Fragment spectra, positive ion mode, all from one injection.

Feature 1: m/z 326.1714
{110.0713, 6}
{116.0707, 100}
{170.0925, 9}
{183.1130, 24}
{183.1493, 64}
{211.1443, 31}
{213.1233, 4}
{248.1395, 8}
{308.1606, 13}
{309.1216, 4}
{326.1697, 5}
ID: Ion C15H24N3O5+, likely [M+H]+ of C15H23N3O5; structure open. Estimated probability 0.79. It comes off at 122 s.
Peaks: 110.0713 C5H8N3+; 116.0707 C5H10NO2+; 170.0925 C7H12N3O2+; 183.1130 C9H15N2O2+; 183.1493 C10H19N2O+; 211.1443 C11H19N2O2+; 213.1233 C10H17N2O3+; 248.1395 C13H18N3O2+ (loss of C2H6O3); 308.1606 C15H22N3O4+ (loss of H2O); 326.1697 precursor

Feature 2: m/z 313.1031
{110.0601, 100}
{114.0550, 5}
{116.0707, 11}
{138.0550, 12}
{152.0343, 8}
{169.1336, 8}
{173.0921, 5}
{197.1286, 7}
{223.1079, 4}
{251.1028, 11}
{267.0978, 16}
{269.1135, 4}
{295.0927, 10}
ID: Ion C13H17N2O7+, likely [M+H]+ of C13H16N2O7; structure open. Estimated probability 0.93. It comes off at 104 s.
Peaks: 110.0601 C6H8NO+; 114.0550 C5H8NO2+; 116.0707 C5H10NO2+; 138.0550 C7H8NO2+; 152.0343 C7H6NO3+; 173.0921 C7H13N2O3+; 197.1286 C10H17N2O2+; 223.1079 C11H15N2O3+ (loss of C2H2O4); 251.1028 C12H15N2O4+ (loss of CH2O3); 267.0978 C12H15N2O5+ (loss of CH2O2); 269.1135 C12H17N2O5+ (loss of CO2); 295.0927 C13H15N2O6+ (loss of H2O)

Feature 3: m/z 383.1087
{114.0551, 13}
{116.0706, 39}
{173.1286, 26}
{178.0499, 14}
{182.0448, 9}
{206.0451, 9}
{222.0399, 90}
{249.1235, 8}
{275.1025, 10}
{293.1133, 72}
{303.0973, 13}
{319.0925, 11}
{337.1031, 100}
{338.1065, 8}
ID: Ion C16H19N2O9+, likely [M+H]+ of C16H18N2O9; structure open. Likely class: Carboxylic acids and derivatives. Estimated probability 0.96. It comes off at 104 s.
Peaks: 114.0551 C5H8NO2+; 116.0706 C5H10NO2+; 178.0499 C9H8NO3+; 182.0448 C8H8NO4+; 206.0451 C10H8NO4+; 222.0399 C10H8NO5+; 249.1235 C13H17N2O3+; 275.1025 C14H15N2O4+; 293.1133 C14H17N2O5+ (loss of C2H2O4); 303.0973 C15H15N2O5+ (loss of CH4O4); 319.0925 C15H15N2O6+ (loss of CH2O2 + H2O); 337.1031 C15H17N2O7+ (loss of CH2O2)

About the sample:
Organism: Pseudomonas sp. GM74
MS platform: Q Exactive
Sample metadata: extract: methanol-water (1:1); medium: R2A; material: culture supernatant; strain: Pseudomonas sp. GM74; method: C18 reverse phase, positive mode, Q Exactive
Title: Populus trees 153 microbial isolates
Accession: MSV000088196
